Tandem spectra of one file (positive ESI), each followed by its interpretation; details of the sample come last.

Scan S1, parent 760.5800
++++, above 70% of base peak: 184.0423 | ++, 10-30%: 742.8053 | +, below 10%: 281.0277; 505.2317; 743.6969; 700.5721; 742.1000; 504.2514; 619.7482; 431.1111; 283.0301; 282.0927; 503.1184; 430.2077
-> Ion formula C42H83NO8P+; adduct and structure open. Class: Glycerophospholipids. RT 4807 s.

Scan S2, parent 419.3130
++++, above 70% of base peak: 275.1622 [C17H23O3+] | +++, 30-70%: 127.0791 | ++, 10-30%: 293.1716 [C17H25O4+]; 401.3789; 85.1051; 148.9666; 261.1425 | +, below 10%: 289.1792 [C18H25O3+]; 141.1148; 377.1383; 275.8079; 363.2719; 113.0451; 402.4057
-> Ion formula C26H43O4+; adduct and structure open. Class: Benzene and substituted derivatives. RT 4517 s.
Candidates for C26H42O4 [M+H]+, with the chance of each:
- Diisononyl phthalate, CC(C)CCCCCCOC(=O)c1ccccc1C(=O)OCCCCCCC(C)C 0.11
- CCCCC(C)C(C)(C)OC(=O)c1ccc(C(=O)O)cc1C(C)(C)C(C)CCCC 0.05
- dinonyl benzene-1,4-dicarboxylate, CCCCCCCCCOC(=O)c1ccc(C(=O)OCCCCCCCCC)cc1 0.03
- none of these 0.81

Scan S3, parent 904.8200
++++, above 70% of base peak: 95.0851 [C7H11+]; 605.5444 [C39H73O4+]; 109.1006 [C8H13+] | +++, 30-70%: 135.1160 [C10H15+]; 121.1005 [C9H13+]; 97.1008 [C7H13+]; 603.5297 [C39H71O4+]; 265.2507 [C18H33O+] | ++, 10-30%: 123.1160 [C9H15+]; 111.1162 [C8H15+]; 93.0695 [C7H9+]; 184.0720 [C9H12O4+•]; 149.1314 [C11H17+]; 247.2407 [C18H31+]
-> Best ion formula, uncertain: C57H110NO6+. RT 4383 s.

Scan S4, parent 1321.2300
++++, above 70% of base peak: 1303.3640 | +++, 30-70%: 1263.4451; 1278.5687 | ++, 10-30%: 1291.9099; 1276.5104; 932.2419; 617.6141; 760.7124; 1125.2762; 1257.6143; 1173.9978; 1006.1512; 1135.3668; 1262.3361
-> No confident match or formula. RT 4359 s.

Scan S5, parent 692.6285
++++, above 70% of base peak: 369.3518 | ++, 10-30%: 675.6833 | +, below 10%: 674.6162 [C47H80NO+]; 657.6874; 647.6314; 634.4846; 370.1663; 673.8975; 632.5854; 629.5531; 551.6212; 676.3547; 631.2045; 203.2172
-> cholesteryl ester; CE 20:3; C47H78O2; [M+NH4]+. RT 4337 s.

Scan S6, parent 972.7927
++++, above 70% of base peak: 95.0851 [C7H11+]; 91.0540 [C7H7+]; 133.1006 [C10H13+]; 121.1005 [C9H13+]; 651.5317 [C43H71O4+]; 131.0848 [C10H11+] | +++, 30-70%: 105.0695 [C8H9+]; 119.0849 [C9H11+]; 93.0696 [C7H9+]; 109.1007 [C8H13+]; 107.0852 [C8H11+]; 203.1781 [C15H23+]; 145.1004 [C11H13+]; 135.1162 [C10H15+]
-> Lipid: TG 60:10 (C63H102O6, [M+NH4]+). Only the total of carbons and double bonds is known. RT 4128 s.

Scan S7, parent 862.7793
++++, above 70% of base peak: 563.4998 [C36H67O4+] | +++, 30-70%: 589.5153 [C38H69O4+]; 577.5148 [C37H69O4+] | ++, 10-30%: 575.4999 [C37H67O4+]; 603.5302 [C39H71O4+]; 95.0850 [C7H11+]; 265.2508 [C18H33O+]; 591.5308 [C38H71O4+]; 109.1006 [C8H13+]; 565.5146 [C36H69O4+]; 135.1160 [C10H15+]; 97.1007 [C7H13+]; 121.1004 [C9H13+] | +, below 10%: 123.1160 [C9H15+]
-> Lipid: TG 51:2 (C54H100O6, [M+NH4]+). RT 4210 s.

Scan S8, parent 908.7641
++++, above 70% of base peak: 95.0852 [C7H11+]; 575.5001 [C37H67O4+] | +++, 30-70%: 109.1008 [C8H13+]; 587.4996 [C38H67O4+]; 121.1006 [C9H13+]; 133.1005 [C10H13+]; 119.0849 [C9H11+]; 131.0848 [C10H11+]; 135.1162 [C10H15+]; 91.0538 [C7H7+]; 611.4995 [C40H67O4+]; 93.0695 [C7H9+]; 123.1163 [C9H15+]; 201.1624 [C15H21+]
-> triacylglycerol; TG 55:7; C58H98O6; [M+NH4]+. RT 4121 s.

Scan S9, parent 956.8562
++++, above 70% of base peak: 655.5603 [C43H75O4+] | +++, 30-70%: 607.5615 [C39H75O4+]; 95.0851 [C7H11+] | ++, 10-30%: 657.5788 [C43H77O4+]; 605.5464 [C39H73O4+]; 97.1007 [C7H13+]; 315.2671 [C22H35O+]; 109.1006 [C8H13+]; 341.3018 [C21H41O3+]; 203.1776 [C15H23+]; 133.1001 [C10H13+]; 121.1005 [C9H13+]; 111.1163 [C8H15+]; 91.0538 [C7H7+]
-> triacylglycerol; TG 58:4; C61H110O6; [M+NH4]+. RT 4313 s.

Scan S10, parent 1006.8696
++++, above 70% of base peak: 95.0852 [C7H11+] | +++, 30-70%: 121.1005 [C9H13+]; 109.1006 [C8H13+]; 707.5940 [C47H79O4+]; 657.5782 [C43H77O4+]; 135.1162 [C10H15+]; 107.0848 [C8H11+]; 93.0694 [C7H9+]; 105.0694 [C8H9+]; 131.0847 [C10H11+]; 91.0537 [C7H7+]; 133.1006 [C10H13+]; 123.1161 [C9H15+]; 97.1008 [C7H13+]
-> Ion formula C65H116NO6+; adduct and structure open. Class: Glycerolipids. RT 4279 s.

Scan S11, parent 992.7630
++++, above 70% of base peak: 647.4996 [C43H67O4+] | +++, 30-70%: 95.0852 [C7H11+]; 91.0539 [C7H7+]; 131.0848 [C10H11+]; 119.0849 [C9H11+]; 93.0696 [C7H9+]; 105.0695 [C8H9+]; 133.1005 [C10H13+]; 117.0693 [C9H9+]; 145.1005 [C11H13+]; 107.0851 [C8H11+]; 121.1007 [C9H13+]; 109.1007 [C8H13+] | ++, 10-30%: 129.0693 [C10H9+]
-> triacylglycerol; TG 62:14; C65H98O6; [M+NH4]+. RT 4021 s.

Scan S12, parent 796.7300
++++, above 70% of base peak: 95.0851 [C7H11+] | +++, 30-70%: 109.1007 [C8H13+]; 551.4904; 123.1161 [C9H15+]; 121.1006 [C9H13+] | ++, 10-30%: 97.1008 [C7H13+]; 523.4618; 135.1160 [C10H15+]; 184.0720 [C9H12O4+•]; 522.4557; 550.4860; 96.0883; 110.1037; 111.1162 [C8H15+]
-> The ion is best explained as C49H98NO6+. RT 4124 s.

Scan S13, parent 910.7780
++++, above 70% of base peak: 577.5153 [C37H69O4+]; 589.5157 [C38H69O4+]; 95.0851 [C7H11+] | +++, 30-70%: 121.1005 [C9H13+]; 109.1007 [C8H13+]; 611.4995 [C40H67O4+]; 339.2877 [C21H39O3+]; 637.5156 [C42H69O4+]; 135.1161 [C10H15+]; 131.0848 [C10H11+]; 133.1005 [C10H13+]; 119.0849 [C9H11+]; 91.0538 [C7H7+]; 563.5005 [C36H67O4+]
-> [M+NH4]+ of TG 55:6, C58H100O6 (rule-based lipid annotation). RT 4160 s.

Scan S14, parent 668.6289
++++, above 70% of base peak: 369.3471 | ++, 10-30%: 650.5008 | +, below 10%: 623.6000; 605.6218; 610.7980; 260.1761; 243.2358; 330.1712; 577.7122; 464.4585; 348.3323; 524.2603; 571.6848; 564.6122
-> cholesteryl ester; CE 18:1; C45H78O2; [M+NH4]+. The chain is known only by its carbons and double bonds. RT 4371 s.

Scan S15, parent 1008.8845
++++, above 70% of base peak: 95.0850 [C7H11+]; 709.6086 [C47H81O4+]; 109.1006 [C8H13+] | +++, 30-70%: 121.1004 [C9H13+]; 135.1158 [C10H15+]; 659.5910 [C43H79O4+]; 93.0694 [C7H9+]; 97.1007 [C7H13+]; 107.0850 [C8H11+]; 105.0692 [C8H9+]; 119.0848 [C9H11+]; 711.6237 [C47H83O4+]; 123.1159 [C9H15+] | ++, 10-30%: 685.6070 [C45H81O4+]
-> Lipid: TG 62:6 (C65H114O6, [M+NH4]+). RT 4309 s.

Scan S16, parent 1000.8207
++++, above 70% of base peak: 91.0538 [C7H7+]; 95.0851 [C7H11+] | +++, 30-70%: 105.0693 [C8H9+]; 119.0848 [C9H11+]; 93.0695 [C7H9+]; 133.1003 [C10H13+]; 131.0847 [C10H11+]; 121.1006 [C9H13+]; 107.0850 [C8H11+]; 109.1007 [C8H13+]; 117.0692 [C9H9+]; 135.1161 [C10H15+]; 145.1003 [C11H13+]; 147.1159 [C11H15+]
-> C65H110NO6+; most likely C65H106O6 as [M+NH4]+. No structure assigned. Class: Glycerolipids. RT 4163 s.

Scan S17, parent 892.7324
++++, above 70% of base peak: 95.0851 [C7H11+]; 573.4838 [C37H65O4+]; 184.0721; 121.1005 [C9H13+] | +++, 30-70%: 109.1006 [C8H13+]; 135.1161 [C10H15+]; 119.0848 [C9H11+]; 93.0695 [C7H9+]; 311.2562 [C19H35O3+]; 91.0538 [C7H7+]; 107.0851 [C8H11+]; 337.2715 [C21H37O3+]; 133.1005 [C10H13+]; 571.4694 [C37H63O4+]
-> Level 3: TG 54:8 | C57H94O6 | [M+NH4]+. RT 4026 s.

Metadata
Organism: Mus musculus
MS platform: LTQ Orbitrap Velos
Method: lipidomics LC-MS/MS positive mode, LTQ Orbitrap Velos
Time: 7 days
Material: lung
Title: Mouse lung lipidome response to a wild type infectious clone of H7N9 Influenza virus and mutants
